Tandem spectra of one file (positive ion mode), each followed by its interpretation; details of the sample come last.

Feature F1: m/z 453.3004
# vs, over 70%
99.0805 [C6H11O+], 453.3007 [C29H41O4+ precursor]
# s, 30 to 70%
107.0856 [C8H11+], 119.0856 [C9H11+], 145.1012, 435.2903 [C29H39O3+]
# m, 10 to 30%
81.0701 [C6H9+], 93.0700 [C7H9+], 95.0855 [C7H11+], 105.0700 [C8H9+], 109.1012 [C8H13+], 121.1013, 131.0856, 133.1011, 143.0856 [C11H11+], 147.1169, 157.1013, 159.1169, 161.1325, 171.1169, 173.1326, 183.1168 [C14H15+], 185.1324 [C14H17+], 187.1480 [C14H19+], 197.1323 [C15H17+], 201.1274 [C14H17O+], 219.1379 [C14H19O2+], 417.2796 [C29H37O2+]
Interpretation: Composition C29H41O4+; not identified further. RT = 192 s

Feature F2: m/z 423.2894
# vs, over 70%
99.0805 [C6H11O+]
# s, 30 to 70%
69.0701 [C5H9+], 93.0703 [C7H9+], 95.0856 [C7H11+], 105.0700 [C8H9+], 107.0855 [C8H11+], 119.0855 [C9H11+], 121.1012, 127.0752 [C7H11O2+], 133.1013, 145.1012, 147.0805 [C10H11O+], 147.1172, 157.1018, 159.1168, 161.0964 [C11H13O+], 173.1322, 179.1067 [C11H15O2+], 189.1279 [C13H17O+], 201.1272 [C14H17O+], 405.1877, 405.2802 [C28H37O2+], 423.2911 [C28H39O3+ precursor]
# m, 10 to 30%
97.0649 [C6H9O+], 109.1013 [C8H13+], 161.1324, 175.1118 [C12H15O+], 215.1434 [C15H19O+]
Interpretation: Composition C28H39O3+; not identified further. RT = 193 s

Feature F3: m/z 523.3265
# vs, over 70%
99.0805 [C6H11O+], 173.1326, 203.1432 [C14H19O+]
# s, 30 to 70%
95.0855 [C7H11+], 105.0701 [C8H9+], 107.0857 [C8H11+], 119.0857 [C9H11+], 121.1012, 127.0755 [C7H11O2+], 131.0856, 145.1013, 147.1169, 157.1015, 159.1171, 161.0961 [C11H13O+], 161.1328, 171.1170, 177.0910 [C11H13O2+], 185.1329 [C14H17+], 189.1274 [C13H17O+], 201.1276 [C14H17O+], 213.1278 [C15H17O+], 231.1382 [C15H19O2+], 451.2858 [C29H39O4+], 469.2953 [C29H41O5+], 487.3070 [C29H43O6+], 505.3165 [C29H45O7+]
# m, 10 to 30%
249.1484 [C15H21O3+]
Interpretation: Best ion formula, uncertain: C29H47O8+. RT = 197 s

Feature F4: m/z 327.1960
# vs, over 70%
327.1949 [C21H27O3+ precursor]
# m, 10 to 30%
85.0650, 119.0856 [C9H11+], 159.1170, 173.0962 [C12H13O+], 187.1119 [C13H15O+], 215.1434, 267.1743 [C19H23O+], 269.1537 [C18H21O2+], 285.1848 [C19H25O2+], 309.1855 [C21H25O2+]
# w, up to 10%
81.0701 [C6H9+], 93.0701 [C7H9+], 95.0857 [C7H11+], 105.0701 [C8H9+], 107.0854 [C8H11+], 125.0963 [C8H13O+], 131.0856, 133.1013, 145.1012, 157.1017, 159.0807 [C11H11O+], 171.0801, 211.1125 [C15H15O+], 253.1581 [C18H21O+], 265.1574, 281.1887, 291.1756
Interpretation: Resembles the [M+H-2H2O]+ spectrum of Corticosterone (CC12CCC(=O)C=C1CCC1C2C(O)CC2(C)C(C(=O)CO)CCC12, m/z 311.2006); the precursor differs by +O. 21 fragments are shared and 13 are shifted. That gives C21H27O3+. The link is tentative. RT = 197 s

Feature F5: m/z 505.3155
# vs, over 70%
99.0804 [C6H11O+], 173.1326, 217.1225 [C14H17O2+]
# s, 30 to 70%
93.0701 [C7H9+], 95.0856 [C7H11+], 105.0699 [C8H9+], 107.0855 [C8H11+], 113.0598 [C6H9O2+], 119.0856 [C9H11+], 121.1012, 127.0755 [C7H11O2+], 131.0855, 133.1011, 145.1011, 157.1013, 159.1169, 161.0961 [C11H13O+], 171.1169, 175.1117 [C12H15O+], 183.1171 [C14H15+], 185.1329 [C14H17+], 189.1279 [C13H17O+], 201.1272 [C14H17O+], 203.1430 [C14H19O+], 219.1374 [C14H19O2+], 459.3161, 487.3148, 505.3163 [C29H45O7+ precursor]
Interpretation: Composition C29H45O7+; not identified further. RT = 213 s

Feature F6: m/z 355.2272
# vs, over 70%
355.2271 [C23H31O3+ precursor]
# m, 10 to 30%
93.0702 [C7H9+], 95.0855 [C7H11+], 105.0699 [C8H9+], 107.0855 [C8H11+], 119.0858 [C9H11+], 121.1015, 131.0856, 145.1013, 149.0965 [C10H13O+], 171.1172, 337.2167 [C23H29O2+]
# w, up to 10%
81.0700 [C6H9+], 97.0650 [C6H9O+], 109.1013 [C8H13+], 133.1011, 137.0963 [C9H13O+], 147.0806 [C10H11O+], 157.1011, 159.1171, 169.1013 [C13H13+], 183.1166 [C14H15+], 185.1325 [C14H17+], 189.1276 [C13H17O+], 195.1167 [C15H15+], 281.1903 [C20H25O+], 307.2051 [C22H27O+], 319.2046
Interpretation: Composition C23H31O3+; not identified further. RT = 197 s

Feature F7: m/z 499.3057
# vs, over 70%
119.0856 [C9H11+], 173.1327, 187.1482 [C14H19+], 499.3075 [C30H43O6+ precursor]
# s, 30 to 70%
95.0492 [C6H7O+], 99.0806 [C6H11O+], 105.0699 [C8H9+], 107.0856 [C8H11+], 131.0856, 133.1013, 145.1013, 157.1013, 159.1168, 171.1170, 183.1169 [C14H15+], 185.1327 [C14H17+], 201.1274 [C14H17O+], 229.1228 [C15H17O2+], 231.1383 [C15H19O2+], 247.1323 [C15H19O3+], 249.1481 [C15H21O3+], 481.2965 [C30H41O5+]
# m, 10 to 30%
93.0700 [C7H9+], 95.0856 [C7H11+], 147.1170, 163.0755 [C10H11O2+], 203.1435 [C14H19O+], 435.2896 [C29H39O3+]
Interpretation: Composition C30H43O6+; not identified further. RT = 198 s

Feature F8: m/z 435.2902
# vs, over 70%
187.1480 [C14H19+], 435.2896 [C29H39O3+ precursor]
# s, 30 to 70%
99.0805 [C6H11O+], 107.0855 [C8H11+], 119.0855 [C9H11+], 145.1012, 157.1013, 185.1326 [C14H17+], 417.2798 [C29H37O2+]
# m, 10 to 30%
81.0702 [C6H9+], 93.0700 [C7H9+], 95.0855 [C7H11+], 105.0701 [C8H9+], 121.1011, 127.0749 [C7H11O2+], 131.0855, 133.1011, 143.0858 [C11H11+], 147.1171, 159.1166, 161.0960 [C11H13O+], 169.1013 [C13H13+], 171.1165, 173.1330, 183.1173 [C14H15+], 197.1325 [C15H17+], 201.1276 [C14H17O+], 279.1739 [C20H23O+]
Interpretation: Best ion formula, uncertain: C29H39O3+. RT = 203 s

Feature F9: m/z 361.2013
# vs, over 70%
343.1907 [C21H27O4+], 361.2009 [C21H29O5+ precursor]
# s, 30 to 70%
215.1433 [C15H19O+], 301.1803 [C19H25O3+], 325.1795 [C21H25O3+]
# m, 10 to 30%
111.0806 [C7H11O+], 161.0962 [C11H13O+], 173.0963 [C12H13O+], 173.1328, 187.1116 [C13H15O+], 233.1536 [C15H21O2+], 265.1592 [C19H21O+], 283.1693 [C19H23O2+], 307.1686 [C21H23O2+], 315.1953 [C20H27O3+]
# w, up to 10%
131.0857, 145.1011, 171.0802 [C12H11O+], 211.1115 [C15H15O+], 213.1275 [C15H17O+], 215.1072 [C14H15O2+], 229.1224 [C15H17O2+], 231.1380 [C15H19O2+], 239.1434 [C17H19O+], 249.1276 [C18H17O+], 267.1378 [C18H19O2+], 271.1325 [C17H19O3+], 297.1852 [C20H25O2+]
Interpretation: Composition C21H29O5+; not identified further. RT = 195 s

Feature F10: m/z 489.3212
# vs, over 70%
95.0856 [C7H11+], 99.0805 [C6H11O+], 107.0856 [C8H11+], 145.1013, 159.1171, 171.1169, 173.1327, 217.1590 [C15H21O+]
# s, 30 to 70%
105.0701 [C8H9+], 119.0857 [C9H11+], 121.1012, 133.1012, 147.0805 [C10H11O+], 147.1168, 157.1016, 161.0961 [C11H13O+], 163.1119 [C11H15O+], 183.1167 [C14H15+], 185.1327 [C14H17+], 189.1274 [C13H17O+], 201.1276 [C14H17O+], 235.1693 [C15H23O2+], 387.2680 [C28H35O+], 405.2798 [C28H37O2+], 435.2903 [C29H39O3+], 453.3006 [C29H41O4+], 471.3126, 489.3203 [C29H45O6+ precursor]
Interpretation: Composition C29H45O6+; not identified further. This ion alone may not settle the call. RT = 196 s

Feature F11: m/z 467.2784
# vs, over 70%
107.0856 [C8H11+], 119.0855 [C9H11+], 145.1011, 201.1637 [C15H21+], 421.3111
# s, 30 to 70%
81.0701 [C6H9+], 93.0699 [C7H9+], 95.0492 [C6H7O+], 95.0856 [C7H11+], 105.0700 [C8H9+], 109.1013 [C8H13+], 121.1012, 131.0856, 133.1012, 147.1169, 157.1012, 159.1168, 161.1325, 171.1169, 173.1325, 175.1481 [C13H19+], 185.1324 [C14H17+], 187.1481 [C14H19+], 199.1481 [C15H19+], 203.1432 [C14H19O+], 215.1432 [C15H19O+], 217.1226 [C14H17O2+], 403.3007
Interpretation: Composition C29H39O5+; not identified further. RT = 208 s

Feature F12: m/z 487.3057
# vs, over 70%
487.3060 [C29H43O6+ precursor]
# s, 30 to 70%
97.0649 [C6H9O+], 99.0805 [C6H11O+], 119.0856 [C9H11+], 145.1013, 173.1326, 203.1432 [C14H19O+]
# m, 10 to 30%
95.0492 [C6H7O+], 95.0856 [C7H11+], 105.0700 [C8H9+], 107.0856 [C8H11+], 121.1014, 127.0755 [C7H11O2+], 131.0856, 133.1013, 143.0857 [C11H11+], 147.1169, 157.1013, 159.1170, 161.0964 [C11H13O+], 171.1169, 183.1170 [C14H15+], 185.1325 [C14H17+], 189.1275 [C13H17O+], 201.1275 [C14H17O+], 231.1383 [C15H19O2+], 451.2844 [C29H39O4+], 469.2955 [C29H41O5+]
Interpretation: Composition C29H43O6+; not identified further. RT = 196 s

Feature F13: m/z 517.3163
# vs, over 70%
173.1328, 469.2955 [C29H41O5+]
# s, 30 to 70%
95.0857 [C7H11+], 99.0806 [C6H11O+], 105.0702 [C8H9+], 107.0857 [C8H11+], 119.0857 [C9H11+], 131.0858, 133.1010, 145.1013, 157.1017, 159.1171, 161.0961 [C11H13O+], 171.1172, 183.1172 [C14H15+], 185.1328 [C14H17+], 187.1483 [C14H19+], 201.1275 [C14H17O+], 203.1436 [C14H19O+], 219.1380 [C14H19O2+]
# m, 10 to 30%
93.0703 [C7H9+], 121.1016, 143.0856 [C11H11+], 147.1168, 175.1121 [C12H15O+], 189.1272 [C13H17O+], 217.1224 [C14H17O2+], 471.3127
Interpretation: Composition C30H45O7+; not identified further. RT = 198 s

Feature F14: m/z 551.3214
# vs, over 70%
173.1326, 203.1432 [C14H19O+]
# s, 30 to 70%
119.0857 [C9H11+], 145.1011, 159.1171, 161.1326, 171.1169, 185.1326 [C14H17+], 231.1382 [C15H19O2+], 249.1486 [C15H21O3+]
# m, 10 to 30%
95.0858 [C7H11+], 99.0805 [C6H11O+], 105.0700 [C8H9+], 107.0857 [C8H11+], 131.0857, 133.1012, 143.0857 [C11H11+], 147.1167, 157.1015, 161.0961 [C11H13O+], 187.1116 [C13H15O+], 187.1479 [C14H19+], 189.1271 [C13H17O+], 201.1272 [C14H17O+], 221.1540 [C14H21O2+], 229.1222 [C15H17O2+], 247.1333 [C15H19O3+], 469.2945 [C29H41O5+]
Interpretation: C30H47O9+; most likely C30H46O9 as [M+H]+. No structure assigned. RT = 202 s

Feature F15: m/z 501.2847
# vs, over 70%
501.2834 [C29H41O7+ precursor]
# s, 30 to 70%
95.0493 [C6H7O+], 95.0854 [C7H11+], 107.0857 [C8H11+], 119.0855 [C9H11+], 145.1010, 157.1012, 159.1171, 171.1165, 173.1326, 455.2793 [C28H39O5+], 483.2752 [C29H39O6+]
# m, 10 to 30%
93.0701 [C7H9+], 97.0648 [C6H9O+], 99.0805 [C6H11O+], 105.0698 [C8H9+], 113.0598 [C6H9O2+], 121.1013, 131.0856, 133.1013, 143.0858 [C11H11+], 147.1168, 183.1169 [C14H15+], 185.1328 [C14H17+], 189.1273 [C13H17O+], 199.1479 [C15H19+], 201.1274 [C14H17O+], 217.1227 [C14H17O2+]
Interpretation: Formula only (level 4): ion C29H41O7+; adduct uncertain. RT = 201 s

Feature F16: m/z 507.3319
# vs, over 70%
99.0805 [C6H11O+], 119.0856 [C9H11+], 187.1479 [C14H19+]
# s, 30 to 70%
93.0699 [C7H9+], 95.0856 [C7H11+], 105.0702 [C8H9+], 107.0856 [C8H11+], 121.1011, 127.0756 [C7H11O2+], 131.0856, 133.1012, 143.0850 [C11H11+], 145.1013, 147.1168, 157.1008, 159.1169, 161.0962 [C11H13O+], 171.1169, 173.1326, 183.1167 [C14H15+], 189.1274 [C13H17O+], 219.1382 [C14H19O2+], 233.1535 [C15H21O2+], 453.3040, 471.3126, 489.3226 [C29H45O6+]
# m, 10 to 30%
201.1276 [C14H17O+], 215.1424 [C15H19O+]
Interpretation: Composition C29H47O7+; not identified further. RT = 192 s

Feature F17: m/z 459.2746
# vs, over 70%
113.0962 [C7H13O+]
# s, 30 to 70%
95.0857 [C7H11+], 177.1275 [C12H17O+], 423.2529 [C27H35O4+], 441.2639 [C27H37O5+], 459.2752 [C27H39O6+ precursor]
# m, 10 to 30%
69.0703 [C5H9+], 93.0700 [C7H9+], 97.0649 [C6H9O+], 99.0439 [C5H7O2+], 105.0699 [C8H9+], 107.0855 [C8H11+], 119.0856 [C9H11+], 123.0805 [C8H11O+], 133.1013, 135.0805 [C9H11O+], 137.0963 [C9H13O+], 145.1014, 159.1168, 161.0964 [C11H13O+], 163.0760 [C10H11O2+], 171.1170, 173.0960 [C12H13O+], 173.1326, 175.1117 [C12H15O+], 181.1224 [C11H17O2+], 299.1636 [C19H23O3+], 405.2425 [C27H33O3+]
Interpretation: Composition C27H39O6+; not identified further. RT = 191 s

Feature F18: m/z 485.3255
# vs, over 70%
119.0856 [C9H11+], 145.1012, 159.1170, 173.1325, 187.1482 [C14H19+], 199.1481 [C15H19+]
# s, 30 to 70%
69.0338, 81.0701 [C6H9+], 93.0700 [C7H9+], 95.0493, 95.0856 [C7H11+], 105.0699 [C8H9+], 107.0856 [C8H11+], 109.1013 [C8H13+], 121.1012, 131.0856, 133.1012, 147.1169, 157.1013, 161.1325, 171.1168, 175.1481 [C13H19+], 185.1325 [C14H17+], 201.1638 [C15H21+], 203.1431 [C14H19O+], 213.1638 [C16H21+], 217.1587, 485.3271 [C30H45O5+ precursor]
Interpretation: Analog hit: ilexgeninA | CC1CCC2(C(=O)O)CCC3(C)C(=CCC4C5(C)CCC(O)C(C)(C(=O)O)C5CCC43C)C2C1(C)O | [M+H]+ | delta -18.0106 | -H2O. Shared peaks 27, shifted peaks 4. That gives C30H45O5+. Treat the relationship as a lead only. RT = 207 s

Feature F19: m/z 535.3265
# vs, over 70%
173.1325, 219.1380 [C14H19O2+]
# s, 30 to 70%
93.0699 [C7H9+], 99.0804 [C6H11O+], 105.0699 [C8H9+], 107.0856 [C8H11+], 119.0856 [C9H11+], 131.0854, 145.1011, 147.1169, 157.1013, 159.1169, 161.1326, 171.1169, 183.1167 [C14H15+], 189.1274 [C13H17O+], 201.1275 [C14H17O+], 207.1377 [C13H19O2+], 489.3214 [C29H45O6+]
# m, 10 to 30%
95.0855 [C7H11+], 121.1011, 133.1012, 147.0803 [C10H11O+], 175.1481 [C13H19+], 185.1327 [C14H17+], 187.1483 [C14H19+], 197.1325 [C15H17+], 435.2904 [C29H39O3+]
Interpretation: Composition C30H47O8+; not identified further. RT = 210 s

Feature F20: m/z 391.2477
# vs, over 70%
391.2484 [C23H35O5+ precursor]
# s, 30 to 70%
189.1273 [C13H17O+]
# m, 10 to 30%
93.0699, 95.0855, 97.0648 [C6H9O+], 105.0699 [C8H9+], 107.0855 [C8H11+], 119.0855 [C9H11+], 131.0855, 133.1011, 137.0961 [C9H13O+], 145.1011, 147.0804 [C10H11O+], 149.0961 [C10H13O+], 157.1012, 159.1168, 161.0961 [C11H13O+], 163.1117 [C11H15O+], 171.1168, 173.1324, 175.1117 [C12H15O+], 183.1167 [C14H15+], 201.1273, 337.2162, 355.2268 [C23H31O3+]
# w, up to 10%
121.1012, 147.1168, 373.2376 [C23H33O4+]
Interpretation: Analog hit: medrysone | CC(=O)C1CCC2C3CC(C)=C4CC(=O)CCC4(C)C3C(O)CC12C | [M+H]+ | delta +46.0055 | +CH2O2. 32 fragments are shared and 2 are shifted. That gives C23H34O5 ([M+H]+). Treat the relationship as a lead only. RT = 207 s

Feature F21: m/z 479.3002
# vs, over 70%
113.0961 [C7H13O+]
# m, 10 to 30%
95.0856 [C7H11+], 123.0804 [C8H11O+], 177.1274 [C12H17O+], 425.2690 [C27H37O4+], 443.2796 [C27H39O5+], 461.2902 [C27H41O6+]
# w, up to 10%
69.0702 [C5H9+], 81.0700, 93.0701 [C7H9+], 97.0649 [C6H9O+], 105.0700, 107.0856 [C8H11+], 109.0648, 131.0857, 133.1012, 141.0909 [C8H13O2+], 145.1007, 147.1165, 159.1171, 161.0964, 173.0962 [C12H13O+], 187.1120 [C13H15O+], 191.1062 [C12H15O2+], 215.1433 [C15H19O+], 283.1696, 303.1952 [C19H27O3+], 407.2584 [C27H35O3+]
Interpretation: Composition C27H43O7+; not identified further. RT = 214 s

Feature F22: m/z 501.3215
# vs, over 70%
119.0858 [C9H11+], 133.1013, 145.1013, 159.1168, 173.1326, 187.1482 [C14H19+]
# s, 30 to 70%
69.0339 [C4H5O+], 81.0701 [C6H9+], 93.0701 [C7H9+], 95.0492 [C6H7O+], 95.0857 [C7H11+], 99.0807, 105.0699 [C8H9+], 107.0856 [C8H11+], 121.1011, 131.0857, 143.0858 [C11H11+], 147.1172, 157.1014, 161.1327, 171.1168, 183.1171 [C14H15+], 185.1326 [C14H17+], 197.1330 [C15H17+], 199.1482 [C15H19+], 201.1270 [C14H17O+], 203.1433 [C14H19O+], 217.1224 [C14H17O2+]
Interpretation: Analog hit: 11-Anhydro-16-oxoalisol A | CC(CC(O)C(O)C(C)(C)O)C1=C2C=CC3C4(C)CCC(=O)C(C)(C)C4CCC3(C)C2(C)CC1=O | [M+H]+ | delta +13.9793 | +O -H2. 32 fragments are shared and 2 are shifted. Ion C30H45O6+, neutral C30H44O6. The link is tentative. RT = 198 s

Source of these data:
Source given for the study: environmental samples
Mass spectrometer: Q Exactive
Sample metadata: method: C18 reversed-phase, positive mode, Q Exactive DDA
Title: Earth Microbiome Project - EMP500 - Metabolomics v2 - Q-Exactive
